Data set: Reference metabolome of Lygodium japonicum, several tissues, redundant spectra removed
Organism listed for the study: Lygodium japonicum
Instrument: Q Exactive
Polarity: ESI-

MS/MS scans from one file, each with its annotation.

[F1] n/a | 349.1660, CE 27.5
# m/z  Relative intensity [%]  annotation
57.034  4  C3H5O-
59.014  7  C2H3O2-
71.014  4
95.050  11  C6H7O-
97.066  19  C6H9O-
109.066  9  C7H9O-
119.050  4  C8H7O-
125.097  29  C8H13O-
135.082  100  C9H11O-
136.085  4
163.113  8  C11H15O- (C8H10O5 lost)
179.145  7  C12H19O- (C7H6O5 lost)
185.118  14  C10H17O3- (C9H8O3 lost)
207.102  7  C12H15O3- (C7H10O3 lost)
209.119  16  C12H17O3- (C7H8O3 lost)
223.134  74  C13H19O3- (C6H6O3 lost)
224.138  6
263.165  22  C16H23O3- (C3H2O3 lost)
287.166  8  C18H23O3- (CH2O3 lost)
305.176  60  C18H25O4- (CO2 lost)
306.180  5
349.166  8  precursor
What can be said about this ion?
Ion C19H25O6-, likely [M-H]- of C19H26O6; structure open. Confidence 0.98.

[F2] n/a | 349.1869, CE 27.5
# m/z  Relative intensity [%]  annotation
59.014  100  C2H3O2-
68.998  11
71.014  14  C3H3O2-
73.029  3  C3H5O2-
83.014  3
85.030  8  C4H5O2-
89.025  4  C3H5O3-
101.025  12  C4H5O3-
111.009  2
113.024  6  C5H5O3-
161.046  6  C6H9O5- (C10H20O3 lost)
289.167  2  C14H25O6- (C2H4O2 lost)
307.176  13
349.187  5  precursor
Best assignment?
Level 3: related to the [M+CH3COO]- ion of 2-(hydroxymethyl)-6-[[(1R,4S)-2,2,4-trimethyl-3-oxabicyclo[2.2.2]octan-5-yl]oxy]oxane-3,4,5-triol, CC1(C)OC2(C)CCC1CC2OC1OC(CO)C(O)C(O)C1O, with -C2H2O (-42.0106 Da). Ion C16H29O8-, neutral C14H26O6. The formula is firmer than the structure.

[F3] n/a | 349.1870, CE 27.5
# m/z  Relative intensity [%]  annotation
59.014  100  C2H3O2-
71.014  27  C3H3O2-
72.993  2  C2HO3-
73.029  10  C3H5O2-
83.014  6  C4H3O2-
85.030  16  C4H5O2-
89.024  7  C3H5O3-
99.009  3  C4H3O3-
101.025  27  C4H5O3-
113.025  10  C5H5O3-
119.035  2  C4H7O4-
143.035  2  C6H7O4-
145.123  5
159.030  2  C6H7O5- (C10H22O3 lost)
161.046  7  C6H9O5- (C10H20O3 lost)
169.123  2  C10H17O2- (C6H12O6 lost)
187.134  11  C10H19O3- (C6H10O5 lost)
289.166  3
307.176  47
308.179  4
349.187  40  precursor
What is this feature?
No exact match. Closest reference: 2-(6-hydroxy-2,6-dimethylocta-2,7-dienoxy)-6-(hydroxymethyl)oxane-3,4,5-triol, C=CC(C)(O)CCC=C(C)COC1OC(CO)C(O)C(O)C1O ([M-H]- 331.1762), shifted by +18.0106 (+H2O). Ion formula C16H29O8-. Likely change: water added: a hydrated form, or a less dehydrated ion of the same compound. The link is tentative.

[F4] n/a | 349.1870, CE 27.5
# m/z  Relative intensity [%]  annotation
55.019  3
57.034  2
58.006  4
59.014  100  C2H3O2-
71.014  67  C3H3O2-
72.993  4  C2HO3-
73.030  7  C3H5O2-
83.014  5  C4H3O2-
85.030  14  C4H5O2-
87.009  6  C3H3O3-
89.025  77  C3H5O3-
95.014  5  C5H3O2-
101.025  46  C4H5O3-
113.025  30  C5H5O3-
119.035  35  C4H7O4-
131.035  3
143.035  5  C6H7O4-
149.046  2
161.046  12  C6H9O5- (C10H20O3 lost)
179.056  10  C6H11O6- (C10H18O2 lost)
187.134  7  C10H19O3- (C6H10O5 lost)
349.187  39  precursor
Identity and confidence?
The ion is C16H29O8-. Confidence 1.00.

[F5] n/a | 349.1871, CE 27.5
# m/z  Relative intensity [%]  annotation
55.019  3  C3H3O-
57.035  3  C3H5O-
58.006  5
59.014  100  C2H3O2-
71.014  74  C3H3O2-
72.993  5  C2HO3-
73.030  8  C3H5O2-
83.014  4  C4H3O2-
85.030  18  C4H5O2-
89.025  67  C3H5O3-
93.035  4
95.014  5  C5H3O2-
99.009  4  C4H3O3-
101.025  42  C4H5O3-
113.025  27  C5H5O3-
119.035  28  C4H7O4-
128.993  7
161.046  15  C6H9O5- (C10H20O3 lost)
172.983  13
179.056  3  C6H11O6- (C10H18O2 lost)
187.134  7  C10H19O3- (C6H10O5 lost)
349.189  12  precursor
Annotation?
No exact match. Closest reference: 2-(6-hydroxy-2,6-dimethylocta-2,7-dienoxy)-6-(hydroxymethyl)oxane-3,4,5-triol, C=CC(C)(O)CCC=C(C)COC1OC(CO)C(O)C(O)C1O ([M-H]- 331.1762), shifted by +18.0106 (+H2O). That gives C16H29O8-. Likely change: water added: a hydrated form, or a less dehydrated ion of the same compound.
